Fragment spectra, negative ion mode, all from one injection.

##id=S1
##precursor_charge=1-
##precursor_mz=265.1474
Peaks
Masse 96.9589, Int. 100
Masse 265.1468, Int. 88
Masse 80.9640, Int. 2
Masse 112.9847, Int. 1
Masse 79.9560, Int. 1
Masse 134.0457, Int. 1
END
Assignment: [M-H]- of C12H26O4S: Dodecyl sulfate, CCCCCCCCCCCCOS(=O)(=O)O, or an isomer much like it.
Peak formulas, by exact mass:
m/z 265.1468 precursor
m/z 96.9589 HO4S-
Chance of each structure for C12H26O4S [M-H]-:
Dodecyl sulfate, CCCCCCCCCCCCOS(=O)(=O)O 91%
none of these 9%

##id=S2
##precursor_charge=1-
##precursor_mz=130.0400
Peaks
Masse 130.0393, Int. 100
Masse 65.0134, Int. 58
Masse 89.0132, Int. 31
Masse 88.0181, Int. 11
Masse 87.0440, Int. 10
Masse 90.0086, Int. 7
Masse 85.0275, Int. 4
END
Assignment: Ion C7H4N3-, likely [M-H]- of C7H5N3; structure open.
Peak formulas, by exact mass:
m/z 130.0393 precursor
m/z 90.0086 C4N3- (loss of C3H4)
m/z 65.0134 C3HN2- (loss of C4H3N)
Chance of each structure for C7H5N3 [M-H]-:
2-methylprop-1-ene-1,1,3-tricarbonitrile, CC(CC#N)=C(C#N)C#N 43%
2-(1,3-dihydropyrrol-2-ylidene)propanedinitrile, N#CC(C#N)=C1CC=CN1 4%
Cc1[nH]c(C#N)cc1C#N (in silico) 3%
(4-iminocyclohexa-2,5-dien-1-ylidene)cyanamide, N#CN=C1C=CC(=N)C=C1 3%
none of these 47%

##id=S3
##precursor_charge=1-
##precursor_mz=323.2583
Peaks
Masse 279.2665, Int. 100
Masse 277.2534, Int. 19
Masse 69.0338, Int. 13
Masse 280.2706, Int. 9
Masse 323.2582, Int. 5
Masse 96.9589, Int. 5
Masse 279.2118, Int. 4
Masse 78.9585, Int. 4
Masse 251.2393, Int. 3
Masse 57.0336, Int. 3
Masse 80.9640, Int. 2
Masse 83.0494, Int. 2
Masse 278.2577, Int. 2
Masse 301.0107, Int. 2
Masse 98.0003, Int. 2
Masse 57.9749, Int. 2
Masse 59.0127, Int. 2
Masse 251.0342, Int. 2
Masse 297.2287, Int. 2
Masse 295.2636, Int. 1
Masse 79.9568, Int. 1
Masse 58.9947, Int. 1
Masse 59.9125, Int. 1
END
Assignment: Ion formula C20H35O3-; adduct and structure open.
Peak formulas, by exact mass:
m/z 323.2582 precursor
m/z 279.2665 C19H35O- (loss of CO2)
m/z 69.0338 C4H5O-

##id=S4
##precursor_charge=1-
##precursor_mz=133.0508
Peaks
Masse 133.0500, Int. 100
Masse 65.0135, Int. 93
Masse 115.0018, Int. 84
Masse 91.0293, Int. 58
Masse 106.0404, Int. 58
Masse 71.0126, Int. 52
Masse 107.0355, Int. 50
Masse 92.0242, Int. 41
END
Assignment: Ion C6H5N4-, likely [M-H]- of C6H6N4; structure open.
Peak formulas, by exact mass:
m/z 133.0500 precursor
m/z 107.0355 C4H3N4- (loss of C2H2)
m/z 106.0404 C5H4N3- (loss of HCN)
m/z 92.0242 C4H2N3- (loss of C2H3N)
m/z 91.0293 C5H3N2- (loss of CH2N2)
m/z 65.0135 C3HN2- (loss of C3H4N2)
Chance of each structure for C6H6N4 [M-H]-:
5H-pyrrolo[3,2-d]pyrimidin-4-amine, N=c1[nH]cnc2cc[nH]c12 5%
1H-imidazo[4,5-b]pyridin-2-amine, Nc1nc2ncccc2[nH]1 4%
4-Amino-7H-pyrrolo[2,3-d]pyrimidine, Nc1ncnc2[nH]ccc12 4%
none of these 87%

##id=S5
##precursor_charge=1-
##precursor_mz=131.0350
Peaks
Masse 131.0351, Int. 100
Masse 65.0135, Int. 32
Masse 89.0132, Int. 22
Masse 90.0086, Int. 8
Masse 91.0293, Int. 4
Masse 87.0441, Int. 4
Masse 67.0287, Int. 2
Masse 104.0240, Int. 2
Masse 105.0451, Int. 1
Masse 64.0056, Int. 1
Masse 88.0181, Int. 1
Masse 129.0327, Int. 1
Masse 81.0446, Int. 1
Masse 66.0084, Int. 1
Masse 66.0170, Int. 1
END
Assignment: Ion formula C6H3N4-; adduct and structure open. Likely class: Organonitrogen compounds.
Peak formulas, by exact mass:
m/z 131.0351 precursor
m/z 91.0293 C5H3N2- (loss of CN2)
m/z 90.0086 C4N3- (loss of C2H3N)
m/z 65.0135 C3HN2- (loss of C3H2N2)

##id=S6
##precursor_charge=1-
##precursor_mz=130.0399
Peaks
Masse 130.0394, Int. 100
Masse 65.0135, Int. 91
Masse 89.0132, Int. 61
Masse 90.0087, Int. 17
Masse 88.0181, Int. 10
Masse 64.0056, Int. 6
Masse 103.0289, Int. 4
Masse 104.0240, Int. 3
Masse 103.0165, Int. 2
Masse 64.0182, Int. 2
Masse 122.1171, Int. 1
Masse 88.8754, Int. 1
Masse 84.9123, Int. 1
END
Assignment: Ion formula C7H4N3-; adduct and structure open.
Peak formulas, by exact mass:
m/z 130.0394 precursor
m/z 90.0087 C4N3- (loss of C3H4)
m/z 65.0135 C3HN2- (loss of C4H3N)

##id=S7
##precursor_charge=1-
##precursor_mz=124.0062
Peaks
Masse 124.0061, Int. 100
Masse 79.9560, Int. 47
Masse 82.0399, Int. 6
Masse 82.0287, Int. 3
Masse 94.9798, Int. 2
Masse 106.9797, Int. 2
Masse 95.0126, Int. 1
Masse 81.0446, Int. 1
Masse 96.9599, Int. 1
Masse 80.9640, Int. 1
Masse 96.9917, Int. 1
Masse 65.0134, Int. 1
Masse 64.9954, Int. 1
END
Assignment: [M-H]- of C2H7NO3S: Taurine, NCCS(=O)(=O)O.
Peak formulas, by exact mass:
m/z 124.0061 precursor
m/z 94.9798 CH3O3S- (loss of CH3N)
Chance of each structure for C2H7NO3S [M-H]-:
Taurine, NCCS(=O)(=O)O 94%
none of these 6%

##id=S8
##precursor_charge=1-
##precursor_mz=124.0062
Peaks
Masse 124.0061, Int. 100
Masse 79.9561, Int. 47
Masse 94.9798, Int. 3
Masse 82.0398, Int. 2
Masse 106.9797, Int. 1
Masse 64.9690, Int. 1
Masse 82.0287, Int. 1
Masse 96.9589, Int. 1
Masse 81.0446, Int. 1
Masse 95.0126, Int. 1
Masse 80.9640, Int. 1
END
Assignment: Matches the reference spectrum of Taurine. Formula C2H7NO3S, ion [M-H]-, structure NCCS(=O)(=O)O. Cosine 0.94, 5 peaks.
Peak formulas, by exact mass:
m/z 124.0061 precursor
m/z 106.9797 C2H3O3S- (loss of NH3)
m/z 94.9798 CH3O3S- (loss of CH3N)
m/z 80.9640 HO3S- (loss of C2H5N)
m/z 64.9690 HO2S- (loss of C2H5NO)

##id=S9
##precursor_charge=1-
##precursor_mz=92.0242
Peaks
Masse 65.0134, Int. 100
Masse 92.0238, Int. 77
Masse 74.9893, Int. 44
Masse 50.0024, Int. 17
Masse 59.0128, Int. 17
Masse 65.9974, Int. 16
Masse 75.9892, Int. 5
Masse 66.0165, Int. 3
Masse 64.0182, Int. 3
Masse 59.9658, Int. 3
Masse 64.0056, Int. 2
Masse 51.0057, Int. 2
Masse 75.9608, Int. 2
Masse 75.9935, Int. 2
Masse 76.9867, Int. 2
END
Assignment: Ion C4H2N3-, likely [M-H]- of C4H3N3; structure open.
Peak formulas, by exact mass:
m/z 92.0238 precursor
m/z 65.0134 C3HN2- (loss of HCN)
m/z 50.0024 C3N- (loss of CH2N2)
Chance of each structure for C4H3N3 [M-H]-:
2-(aminomethylidene)propanedinitrile, N#CC(C#N)=CN 17%
1H-pyrazole-4-carbonitrile, N#Cc1cn[nH]c1 11%
2-cyanoethenylcyanamide, N#CC=CNC#N 3%
none of these 69%

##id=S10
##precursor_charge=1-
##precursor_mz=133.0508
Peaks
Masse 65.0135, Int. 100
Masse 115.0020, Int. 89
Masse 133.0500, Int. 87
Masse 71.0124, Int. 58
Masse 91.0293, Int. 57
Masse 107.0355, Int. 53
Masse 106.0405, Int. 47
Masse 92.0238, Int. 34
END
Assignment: Ion C6H5N4-, likely [M-H]- of C6H6N4; structure open.
Peak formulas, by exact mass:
m/z 133.0500 precursor
m/z 107.0355 C4H3N4- (loss of C2H2)
m/z 106.0405 C5H4N3- (loss of HCN)
m/z 92.0238 C4H2N3- (loss of C2H3N)
m/z 91.0293 C5H3N2- (loss of CH2N2)
m/z 65.0135 C3HN2- (loss of C3H4N2)
Chance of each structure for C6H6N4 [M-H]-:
5H-pyrrolo[3,2-d]pyrimidin-4-amine, N=c1[nH]cnc2cc[nH]c12 5%
1H-imidazo[4,5-b]pyridin-2-amine, Nc1nc2ncccc2[nH]1 4%
4-Amino-7H-pyrrolo[2,3-d]pyrimidine, Nc1ncnc2[nH]ccc12 4%
none of these 87%

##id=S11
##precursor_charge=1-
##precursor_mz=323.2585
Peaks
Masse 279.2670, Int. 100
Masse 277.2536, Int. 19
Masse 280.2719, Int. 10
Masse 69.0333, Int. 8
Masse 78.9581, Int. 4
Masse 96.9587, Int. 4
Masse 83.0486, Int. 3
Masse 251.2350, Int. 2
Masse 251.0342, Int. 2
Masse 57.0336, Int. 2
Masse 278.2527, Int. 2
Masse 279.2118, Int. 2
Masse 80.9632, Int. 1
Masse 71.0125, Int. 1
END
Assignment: Ion formula C20H35O3-; adduct and structure open.
Peak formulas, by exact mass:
m/z 279.2670 C19H35O- (loss of CO2)
m/z 69.0333 C4H5O-

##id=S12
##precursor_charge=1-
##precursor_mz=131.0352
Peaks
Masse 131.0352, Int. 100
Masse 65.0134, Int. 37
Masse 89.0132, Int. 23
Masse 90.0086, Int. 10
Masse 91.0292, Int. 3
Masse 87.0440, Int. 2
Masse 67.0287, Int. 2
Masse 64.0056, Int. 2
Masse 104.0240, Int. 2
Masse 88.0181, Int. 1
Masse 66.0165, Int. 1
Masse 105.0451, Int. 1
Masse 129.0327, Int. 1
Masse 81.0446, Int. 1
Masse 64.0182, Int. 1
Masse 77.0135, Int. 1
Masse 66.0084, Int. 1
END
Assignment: Ion formula C6H3N4-; adduct and structure open.
Peak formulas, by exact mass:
m/z 91.0292 C5H3N2- (loss of CN2)
m/z 90.0086 C4N3- (loss of C2H3N)
m/z 65.0134 C3HN2- (loss of C3H2N2)

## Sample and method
Species named by the depositors: Rattus norvegicus
MS platform: Thermo Q Exactive HF-X Orbitrap
Sample: method: negative ion mode, reversed phase HSS T3; chromatography: Reversed phase; ACQUITY UPLC HSS T3 (100 x 2.1mm,1.8um); material: Rat H9C2 cell line
Title: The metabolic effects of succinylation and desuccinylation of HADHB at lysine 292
